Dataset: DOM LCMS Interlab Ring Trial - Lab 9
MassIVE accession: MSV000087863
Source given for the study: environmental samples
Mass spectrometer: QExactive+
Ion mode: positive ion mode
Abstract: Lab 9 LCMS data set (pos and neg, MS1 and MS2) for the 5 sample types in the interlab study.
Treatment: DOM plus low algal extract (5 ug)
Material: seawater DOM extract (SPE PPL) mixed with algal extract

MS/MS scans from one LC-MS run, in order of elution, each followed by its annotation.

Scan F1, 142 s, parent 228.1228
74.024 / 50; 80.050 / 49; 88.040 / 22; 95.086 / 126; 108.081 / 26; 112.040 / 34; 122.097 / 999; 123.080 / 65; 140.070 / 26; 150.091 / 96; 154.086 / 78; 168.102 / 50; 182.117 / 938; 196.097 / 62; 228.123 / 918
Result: Ion C11H18NO4+, likely [M+H]+ of C11H17NO4; structure open. Likely class: Carboxylic acids and derivatives. (p = 0.91).
Peaks: 228.123: precursor | 196.097: C10H14NO3+ (loss of CH4O) | 182.117: C10H16NO2+ (loss of CH2O2) | 168.102: C9H14NO2+ (loss of C2H4O2) | 154.086: C8H12NO2+ (loss of C3H6O2) | 150.091: C9H12NO+ (loss of C2H6O3) | 123.080: C8H11O+ | 122.097: C8H12N+ | 95.086: C7H11+ | 80.050: C5H6N+ | 74.024: C2H4NO2+
Possible structures for C11H17NO4 [M+H]+ (probability): 15% C=C(C)C1CNC(C(=O)O)C1CC(=O)OC (in silico) | 85% none of these

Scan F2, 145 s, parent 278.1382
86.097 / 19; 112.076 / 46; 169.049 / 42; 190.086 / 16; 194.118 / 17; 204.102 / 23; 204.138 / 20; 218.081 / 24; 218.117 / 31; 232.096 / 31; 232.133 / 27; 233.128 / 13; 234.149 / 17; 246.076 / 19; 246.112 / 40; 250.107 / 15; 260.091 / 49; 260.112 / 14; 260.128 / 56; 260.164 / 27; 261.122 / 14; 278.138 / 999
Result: Ion formula C15H20NO4+; adduct and structure open. (p = 0.99).
Peaks: 278.138: precursor | 260.128: C15H18NO3+ (loss of H2O) | 246.112: C14H16NO3+ (loss of CH4O) | 234.149: C14H20NO2+ (loss of CO2) | 232.133: C14H18NO2+ (loss of CH2O2) | 218.117: C13H16NO2+ (loss of C2H4O2) | 218.081: C12H12NO3+ (loss of C3H8O) | 204.138: C13H18NO+ (loss of C2H2O3) | 204.102: C12H14NO2+ (loss of C3H6O2) | 194.118: C11H16NO2+ (loss of C4H4O2) | 190.086: C11H12NO2+ (loss of C4H8O2) | 169.049: C8H9O4+ | 112.076: C6H10NO+ | 86.097: C5H12N+

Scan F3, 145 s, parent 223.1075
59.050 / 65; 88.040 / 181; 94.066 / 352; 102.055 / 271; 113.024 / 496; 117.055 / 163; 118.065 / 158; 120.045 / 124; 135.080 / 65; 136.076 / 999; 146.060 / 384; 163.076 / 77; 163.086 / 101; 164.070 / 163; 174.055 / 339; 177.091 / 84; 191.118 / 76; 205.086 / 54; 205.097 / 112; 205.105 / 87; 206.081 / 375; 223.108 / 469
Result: Ion C11H15N2O3+, likely [M+H]+ of C11H14N2O3; structure open. (p = 0.98).
Peaks: 223.108: precursor | 206.081: C11H12NO3+ (loss of NH3) | 205.097: C11H13N2O2+ (loss of H2O) | 174.055: C10H8NO2+ (loss of CH7NO) | 164.070: C9H10NO2+ (loss of C2H5NO) | 163.086: C9H11N2O+ (loss of C2H4O2) | 163.076: C10H11O2+ (loss of CH4N2O) | 146.060: C9H8NO+ (loss of C2H7NO2) | 136.076: C8H10NO+ (loss of C3H5NO2) | 135.080: C9H11O+ (loss of C2H4N2O2) | 120.045: C7H6NO+ | 118.065: C8H8N+ | 117.055: C5H9O3+ | 113.024: C5H5O3+ | 102.055: C4H8NO2+ | 94.066: C6H8N+ | 88.040: C3H6NO2+ | 59.050: C3H7O+
Possible structures for C11H14N2O3 [M+H]+ (probability): 14% methyl 2-amino-4-(2-aminophenyl)-4-oxobutanoate, COC(=O)C(N)CC(=O)c1ccccc1N (in silico) | 4% methyl kynurenine, CC(N)(CC(=O)c1ccccc1N)C(=O)O | 82% none of these

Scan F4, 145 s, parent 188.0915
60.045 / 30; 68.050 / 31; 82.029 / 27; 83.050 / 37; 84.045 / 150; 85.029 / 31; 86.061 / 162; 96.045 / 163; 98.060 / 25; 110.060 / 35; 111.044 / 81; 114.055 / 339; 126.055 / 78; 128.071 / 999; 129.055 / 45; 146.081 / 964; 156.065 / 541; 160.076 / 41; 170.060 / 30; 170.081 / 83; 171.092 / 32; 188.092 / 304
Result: Ion formula C8H14NO4+; adduct and structure open. Likely class: Organooxygen compounds. (p = 1.00).
Peaks: 188.092: precursor | 170.081: C8H12NO3+ (loss of H2O) | 156.065: C7H10NO3+ (loss of CH4O) | 146.081: C6H12NO3+ (loss of C2H2O) | 129.055: C6H9O3+ (loss of C2H5NO) | 128.071: C6H10NO2+ (loss of C2H4O2) | 126.055: C6H8NO2+ (loss of C2H6O2) | 114.055: C5H8NO2+ (loss of C3H6O2) | 111.044: C6H7O2+ (loss of C2H7NO2) | 96.045: C5H6NO+ (loss of C3H8O3) | 86.061: C4H8NO+ | 84.045: C4H6NO+

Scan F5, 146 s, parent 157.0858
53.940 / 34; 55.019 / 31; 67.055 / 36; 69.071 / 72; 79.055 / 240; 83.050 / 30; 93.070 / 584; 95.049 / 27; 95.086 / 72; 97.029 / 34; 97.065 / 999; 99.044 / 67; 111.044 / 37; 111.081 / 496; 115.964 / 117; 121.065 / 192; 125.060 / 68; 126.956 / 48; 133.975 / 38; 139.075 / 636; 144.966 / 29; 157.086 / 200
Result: Ion formula C8H13O3+; adduct and structure open. (p = 1.00).
Peaks: 157.086: precursor | 139.075: C8H11O2+ (loss of H2O) | 125.060: C7H9O2+ (loss of CH4O) | 121.065: C8H9O+ (loss of 2 H2O) | 111.081: C7H11O+ (loss of CH2O2) | 99.044: C5H7O2+ (loss of C3H6O) | 97.065: C6H9O+ (loss of C2H4O2) | 95.086: C7H11+ (loss of CH2O3) | 93.070: C7H9+ (loss of CH2O2 + H2O) | 79.055: C6H7+ (loss of C2H6O3) | 69.071: C5H9+ (loss of C3H4O3)

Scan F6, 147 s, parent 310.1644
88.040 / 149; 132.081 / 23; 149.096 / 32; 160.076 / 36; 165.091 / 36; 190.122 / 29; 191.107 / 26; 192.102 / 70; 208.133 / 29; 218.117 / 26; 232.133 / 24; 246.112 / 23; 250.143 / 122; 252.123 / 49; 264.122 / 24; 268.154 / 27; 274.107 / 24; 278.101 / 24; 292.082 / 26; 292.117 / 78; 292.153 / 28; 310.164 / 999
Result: Ion formula C16H24NO5+; adduct and structure open. (p = 1.00).
Peaks: 310.164: precursor | 268.154: C14H22NO4+ (loss of C2H2O) | 250.143: C14H20NO3+ (loss of C2H4O2) | 232.133: C14H18NO2+ (loss of C2H6O3) | 218.117: C13H16NO2+ (loss of C3H8O3) | 208.133: C12H18NO2+ | 192.102: C11H14NO2+ | 191.107: C12H15O2+ | 190.122: C12H16NO+ | 165.091: C10H13O2+ | 160.076: C10H10NO+ | 149.096: C10H13O+ | 132.081: C9H10N+ | 88.040: C3H6NO2+

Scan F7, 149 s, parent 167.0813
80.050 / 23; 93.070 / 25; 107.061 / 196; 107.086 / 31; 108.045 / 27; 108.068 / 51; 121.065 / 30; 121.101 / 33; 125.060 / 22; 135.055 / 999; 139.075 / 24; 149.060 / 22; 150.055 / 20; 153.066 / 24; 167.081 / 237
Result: Ion C8H11N2O2+, likely [M+H]+ of C8H10N2O2; structure open. (p = 0.99).
Peaks: 167.081: precursor | 135.055: C7H7N2O+ (loss of CH4O) | 107.061: C6H7N2+ (loss of C2H4O2)

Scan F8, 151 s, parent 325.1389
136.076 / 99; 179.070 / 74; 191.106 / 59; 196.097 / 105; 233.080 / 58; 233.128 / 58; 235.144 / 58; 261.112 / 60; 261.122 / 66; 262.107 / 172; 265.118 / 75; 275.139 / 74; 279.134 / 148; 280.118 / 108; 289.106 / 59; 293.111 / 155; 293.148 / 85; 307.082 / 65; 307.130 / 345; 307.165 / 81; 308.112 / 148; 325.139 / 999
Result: Ion C15H21N2O6+, likely [M+H]+ of C15H20N2O6; structure open. (p = 0.94).
Peaks: 325.139: precursor | 307.130: C15H19N2O5+ (loss of H2O) | 280.118: C14H18NO5+ (loss of CH3NO) | 279.134: C14H19N2O4+ (loss of CH2O2) | 265.118: C13H17N2O4+ (loss of C2H4O2) | 235.144: C13H19N2O2+ (loss of C2H2O4) | 233.128: C13H17N2O2+ (loss of C2H4O4) | 196.097: C10H14NO3+ | 191.106: C12H15O2+ | 179.070: C10H11O3+ | 136.076: C8H10NO+
Possible structures for C15H20N2O6 [M+H]+ (probability): 7% COc1ccc(CC(NC(CCC(N)=O)C(=O)O)C(=O)O)cc1 (in silico) | 5% COC(=O)C(Cc1ccc(O)cc1)NC(=O)CCC(N)C(=O)O (in silico) | 4% COc1ccc(CC(NC(=O)CCC(N)C(=O)O)C(=O)O)cc1 (in silico) | 84% none of these

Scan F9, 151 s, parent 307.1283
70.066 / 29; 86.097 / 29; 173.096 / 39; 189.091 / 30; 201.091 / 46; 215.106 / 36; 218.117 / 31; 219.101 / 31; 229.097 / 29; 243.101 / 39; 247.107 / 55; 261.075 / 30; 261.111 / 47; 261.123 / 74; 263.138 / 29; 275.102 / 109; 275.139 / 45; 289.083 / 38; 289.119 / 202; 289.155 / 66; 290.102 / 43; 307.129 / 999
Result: Ion formula C15H19N2O5+; adduct and structure open. (p = 1.00).
Peaks: 307.129: precursor | 289.119: C15H17N2O4+ (loss of H2O) | 261.123: C14H17N2O3+ (loss of CH2O2) | 247.107: C13H15N2O3+ (loss of C2H4O2) | 229.097: C13H13N2O2+ (loss of C2H6O3) | 219.101: C13H15O3+ (loss of C2H4N2O2) | 218.117: C13H16NO2+ (loss of C2H3NO3) | 215.106: C14H15O2+ (loss of CH4N2O3) | 201.091: C13H13O2+ | 189.091: C12H13O2+ | 173.096: C12H13O+ | 86.097: C5H12N+ | 70.066: C4H8N+

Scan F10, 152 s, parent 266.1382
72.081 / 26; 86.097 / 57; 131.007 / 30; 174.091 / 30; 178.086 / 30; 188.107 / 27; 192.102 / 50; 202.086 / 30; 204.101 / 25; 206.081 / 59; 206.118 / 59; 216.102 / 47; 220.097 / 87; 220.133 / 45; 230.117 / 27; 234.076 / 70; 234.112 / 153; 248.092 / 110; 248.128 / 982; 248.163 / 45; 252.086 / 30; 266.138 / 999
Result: Ion formula C14H20NO4+; adduct and structure open. (p = 1.00).
Peaks: 266.138: precursor | 248.128: C14H18NO3+ (loss of H2O) | 234.112: C13H16NO3+ (loss of CH4O) | 220.133: C13H18NO2+ (loss of CH2O2) | 220.097: C12H14NO3+ (loss of C2H6O) | 216.102: C13H14NO2+ (loss of CH6O2) | 206.118: C12H16NO2+ (loss of C2H4O2) | 206.081: C11H12NO3+ (loss of C3H8O) | 192.102: C11H14NO2+ (loss of C3H6O2) | 86.097: C5H12N+

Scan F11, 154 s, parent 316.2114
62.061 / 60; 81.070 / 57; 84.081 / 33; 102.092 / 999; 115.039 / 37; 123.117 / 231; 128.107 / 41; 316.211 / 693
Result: Ion C16H30NO5+, likely [M+H]+ of C16H29NO5; structure open. Likely class: Fatty Acyls. (p = 0.91).
Peaks: 316.211: precursor | 128.107: C7H14NO+ | 123.117: C9H15+ | 102.092: C5H12NO+ | 81.070: C6H9+ | 62.061: C2H8NO+
Possible structures for C16H29NO5 [M+H]+ (probability): 11% COC(=O)CCC(=O)OCCN1C(C)(C)CC(O)CC1(C)C | 3% CC1(C)CC(OC(=O)CCCC(=O)O)CC(C)(C)N1CCO (in silico) | 3% COC(=O)CCC(=O)OC1CC(C)(C)N(CCO)C(C)(C)C1 (in silico) | 83% none of these

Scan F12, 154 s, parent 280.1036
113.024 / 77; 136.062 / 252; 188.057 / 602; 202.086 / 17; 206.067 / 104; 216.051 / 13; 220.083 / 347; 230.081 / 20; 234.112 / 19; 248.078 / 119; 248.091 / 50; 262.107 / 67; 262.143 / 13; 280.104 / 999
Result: Ion C11H14N5O4+, likely [M+H]+ of C11H13N5O4; structure open. Likely class: Carboxylic acids and derivatives. (p = 0.97).
Peaks: 280.104: precursor | 248.078: C10H10N5O3+ (loss of CH4O) | 220.083: C9H10N5O2+ (loss of C2H4O2) | 206.067: C8H8N5O2+ (loss of C3H6O2) | 188.057: C8H6N5O+ (loss of C3H8O3) | 113.024: C5H5O3+
Possible structures for C11H13N5O4 [M+H]+ (probability): 17% COC(=O)CC(Nc1ncnc2nc[nH]c12)C(=O)OC (in silico) | 83% none of these

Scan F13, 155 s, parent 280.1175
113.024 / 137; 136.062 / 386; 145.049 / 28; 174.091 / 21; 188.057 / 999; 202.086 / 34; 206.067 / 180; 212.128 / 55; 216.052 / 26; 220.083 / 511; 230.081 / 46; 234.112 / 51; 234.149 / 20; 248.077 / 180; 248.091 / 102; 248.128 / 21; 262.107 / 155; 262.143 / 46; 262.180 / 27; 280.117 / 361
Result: Ion formula C14H18NO5+; adduct and structure open. (p = 0.91).
Peaks: 280.117: precursor | 262.107: C14H16NO4+ (loss of H2O) | 234.112: C13H16NO3+ (loss of CH2O2) | 230.081: C13H12NO3+ (loss of CH6O2) | 188.057: C7H10NO5+ (loss of C7H8) | 136.062: C4H10NO4+ | 113.024: C5H5O3+

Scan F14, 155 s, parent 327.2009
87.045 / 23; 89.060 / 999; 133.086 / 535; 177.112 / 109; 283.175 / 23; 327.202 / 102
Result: Ion formula C14H31O8+; adduct and structure open. Likely class: Organooxygen compounds. (p = 1.00).
Peaks: 327.202: precursor | 177.112: C8H17O4+ | 133.086: C6H13O3+ | 89.060: C4H9O2+

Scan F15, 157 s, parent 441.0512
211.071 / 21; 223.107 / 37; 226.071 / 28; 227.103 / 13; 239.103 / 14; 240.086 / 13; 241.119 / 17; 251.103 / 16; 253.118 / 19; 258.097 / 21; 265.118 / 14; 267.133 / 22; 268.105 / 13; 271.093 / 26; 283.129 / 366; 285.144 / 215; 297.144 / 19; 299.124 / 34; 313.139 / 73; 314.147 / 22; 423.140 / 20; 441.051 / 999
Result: Unassigned.

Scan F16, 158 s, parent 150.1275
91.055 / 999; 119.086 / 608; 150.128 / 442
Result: Ion formula C10H16N+; adduct and structure open. Likely class: Benzene and substituted derivatives. (p = 1.00).
Peaks: 150.128: precursor | 119.086: C9H11+ (loss of CH5N) | 91.055: C7H7+ (loss of C3H9N)

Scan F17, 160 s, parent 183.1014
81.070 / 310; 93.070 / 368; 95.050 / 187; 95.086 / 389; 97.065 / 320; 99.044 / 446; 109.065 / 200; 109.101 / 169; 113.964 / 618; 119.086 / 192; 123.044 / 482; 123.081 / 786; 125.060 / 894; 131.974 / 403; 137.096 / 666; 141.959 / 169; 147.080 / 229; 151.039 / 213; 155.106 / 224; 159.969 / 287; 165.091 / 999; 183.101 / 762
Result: Ion C10H15O3+, likely [M+H]+ of C10H14O3; structure open. (p = 0.85).
Peaks: 183.101: precursor | 165.091: C10H13O2+ (loss of H2O) | 155.106: C9H15O2+ (loss of CO) | 147.080: C10H11O+ (loss of 2 H2O) | 137.096: C9H13O+ (loss of CH2O2) | 125.060: C7H9O2+ (loss of C3H6O) | 123.081: C8H11O+ (loss of C2H4O2) | 123.044: C7H7O2+ (loss of C3H8O) | 119.086: C9H11+ (loss of CH2O2 + H2O) | 109.101: C8H13+ (loss of C2H2O3) | 109.065: C7H9O+ (loss of C3H6O2) | 99.044: C5H7O2+ (loss of C5H8O) | 97.065: C6H9O+ (loss of C4H6O2) | 95.086: C7H11+ (loss of C3H4O3) | 95.050: C6H7O+ (loss of C4H8O2) | 93.070: C7H9+ (loss of C3H6O3) | 81.070: C6H9+

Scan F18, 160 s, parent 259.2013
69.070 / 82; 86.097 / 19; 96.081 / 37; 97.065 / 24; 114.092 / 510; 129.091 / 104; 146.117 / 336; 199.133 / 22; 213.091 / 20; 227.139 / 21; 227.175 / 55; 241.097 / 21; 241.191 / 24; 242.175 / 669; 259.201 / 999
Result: Ion C13H27N2O3+, likely [M+H]+ of C13H26N2O3; structure open. Likely class: Fatty Acyls. (p = 0.97).
Peaks: 259.201: precursor | 242.175: C13H24NO3+ (loss of NH3) | 227.175: C12H23N2O2+ (loss of CH4O) | 146.117: C7H16NO2+ | 129.091: C7H13O2+ | 114.092: C6H12NO+ | 96.081: C6H10N+ | 69.070: C5H9+
Possible structures for C13H26N2O3 [M+H]+ (probability): 21% methyl 6-(6-aminohexanoylamino)hexanoate, COC(=O)CCCCCNC(=O)CCCCCN (in silico) | 79% none of these

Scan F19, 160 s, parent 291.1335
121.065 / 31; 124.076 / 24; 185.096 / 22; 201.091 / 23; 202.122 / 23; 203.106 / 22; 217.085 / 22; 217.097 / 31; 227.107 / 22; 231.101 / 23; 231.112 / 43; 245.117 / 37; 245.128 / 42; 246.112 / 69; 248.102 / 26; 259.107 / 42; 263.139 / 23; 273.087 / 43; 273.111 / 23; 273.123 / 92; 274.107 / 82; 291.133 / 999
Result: Ion formula C15H19N2O4+; adduct and structure open. (p = 0.97).
Peaks: 291.133: precursor | 274.107: C15H16NO4+ (loss of NH3) | 273.123: C15H17N2O3+ (loss of H2O) | 263.139: C14H19N2O3+ (loss of CO) | 259.107: C14H15N2O3+ (loss of CH4O) | 246.112: C14H16NO3+ (loss of CH3NO) | 245.128: C14H17N2O2+ (loss of CH2O2) | 231.112: C13H15N2O2+ (loss of C2H4O2) | 217.097: C12H13N2O2+ (loss of C3H6O2) | 217.085: C13H13O3+ (loss of C2H6N2O) | 203.106: C13H15O2+ (loss of C2H4N2O2) | 202.122: C13H16NO+ (loss of C2H3NO3) | 201.091: C13H13O2+ (loss of C2H6N2O2) | 185.096: C13H13O+ | 124.076: C7H10NO+ | 121.065: C8H9O+

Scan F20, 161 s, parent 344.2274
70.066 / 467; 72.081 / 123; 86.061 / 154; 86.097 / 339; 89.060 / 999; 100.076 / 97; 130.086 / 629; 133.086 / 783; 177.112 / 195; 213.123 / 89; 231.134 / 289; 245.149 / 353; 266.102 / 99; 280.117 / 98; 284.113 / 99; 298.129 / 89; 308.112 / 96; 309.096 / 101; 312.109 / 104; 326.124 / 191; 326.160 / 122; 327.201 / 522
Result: Ion formula C14H34NO8+; adduct and structure open. (p = 0.98).
Peaks: 177.112: C8H17O4+ | 133.086: C6H13O3+ | 89.060: C4H9O2+

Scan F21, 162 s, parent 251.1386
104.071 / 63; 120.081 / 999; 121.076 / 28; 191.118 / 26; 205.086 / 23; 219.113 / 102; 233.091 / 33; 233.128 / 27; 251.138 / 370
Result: Ion C13H19N2O3+, likely [M+H]+ of C13H18N2O3; structure open. Likely class: Carboxylic acids and derivatives. (p = 0.96).
Peaks: 251.138: precursor | 219.113: C12H15N2O2+ (loss of CH4O) | 120.081: C8H10N+ | 104.071: C4H10NO2+
Possible structures for C13H18N2O3 [M+H]+ (probability): 13% COC(=O)C(C)NC(=O)C(N)Cc1ccccc1 | 87% none of these

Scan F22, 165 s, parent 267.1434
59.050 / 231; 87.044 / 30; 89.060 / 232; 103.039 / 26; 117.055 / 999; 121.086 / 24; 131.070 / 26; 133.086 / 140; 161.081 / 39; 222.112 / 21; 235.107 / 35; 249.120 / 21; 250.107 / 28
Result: Ion C11H23O7+, likely [M+H]+ of C11H22O7; structure open. Likely class: Carboxylic acids and derivatives. (p = 0.97).
Peaks: 133.086: C6H13O3+ | 117.055: C5H9O3+ | 89.060: C4H9O2+ | 59.050: C3H7O+
Possible structures for C11H22O7 [M+H]+ (probability): 22% COC(=O)COCCOCCOCCOCCO | 78% none of these

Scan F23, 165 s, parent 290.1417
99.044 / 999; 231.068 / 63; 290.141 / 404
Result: Ion formula C13H24NO4S+; adduct and structure open. (p = 0.95).
Peaks: 290.141: precursor | 231.068: C10H15O4S+ (loss of C3H9N) | 99.044: C5H7O2+

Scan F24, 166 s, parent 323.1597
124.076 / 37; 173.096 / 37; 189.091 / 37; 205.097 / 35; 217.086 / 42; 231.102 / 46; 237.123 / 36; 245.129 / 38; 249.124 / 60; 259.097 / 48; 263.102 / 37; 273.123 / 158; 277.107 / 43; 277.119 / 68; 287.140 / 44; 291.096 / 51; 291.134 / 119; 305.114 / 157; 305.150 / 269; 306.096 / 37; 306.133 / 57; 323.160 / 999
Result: Ion formula C16H23N2O5+; adduct and structure open. (p = 0.99).
Peaks: 323.160: precursor | 305.150: C16H21N2O4+ (loss of H2O) | 291.134: C15H19N2O4+ (loss of CH4O) | 287.140: C16H19N2O3+ (loss of 2 H2O) | 277.119: C14H17N2O4+ (loss of C2H6O) | 277.107: C15H17O5+ (loss of CH6N2) | 259.097: C15H15O4+ (loss of CH8N2O) | 249.124: C13H17N2O3+ (loss of C3H6O2) | 245.129: C14H17N2O2+ (loss of C2H6O3) | 231.102: C14H15O3+ (loss of C2H8N2O2) | 217.086: C13H13O3+ | 205.097: C11H13N2O2+ | 189.091: C12H13O2+ | 173.096: C12H13O+ | 124.076: C7H10NO+

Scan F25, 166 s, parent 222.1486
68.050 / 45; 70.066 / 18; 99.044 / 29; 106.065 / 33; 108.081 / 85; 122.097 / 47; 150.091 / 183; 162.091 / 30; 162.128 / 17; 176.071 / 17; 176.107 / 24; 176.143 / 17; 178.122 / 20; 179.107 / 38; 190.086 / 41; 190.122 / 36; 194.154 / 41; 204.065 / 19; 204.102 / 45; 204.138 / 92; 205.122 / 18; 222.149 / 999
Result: Ion formula C13H20NO2+; adduct and structure open. (p = 1.00).
Peaks: 222.149: precursor | 205.122: C13H17O2+ (loss of NH3) | 204.138: C13H18NO+ (loss of H2O) | 194.154: C12H20NO+ (loss of CO) | 190.122: C12H16NO+ (loss of CH4O) | 179.107: C11H15O2+ (loss of C2H5N) | 178.122: C11H16NO+ (loss of C2H4O) | 176.143: C12H18N+ (loss of CH2O2) | 176.107: C11H14NO+ (loss of C2H6O) | 162.128: C11H16N+ (loss of C2H4O2) | 162.091: C10H12NO+ (loss of C3H8O) | 150.091: C9H12NO+ (loss of C4H8O) | 122.097: C8H12N+ | 108.081: C7H10N+ | 106.065: C7H8N+ | 99.044: C5H7O2+ | 70.066: C4H8N+ | 68.050: C4H6N+
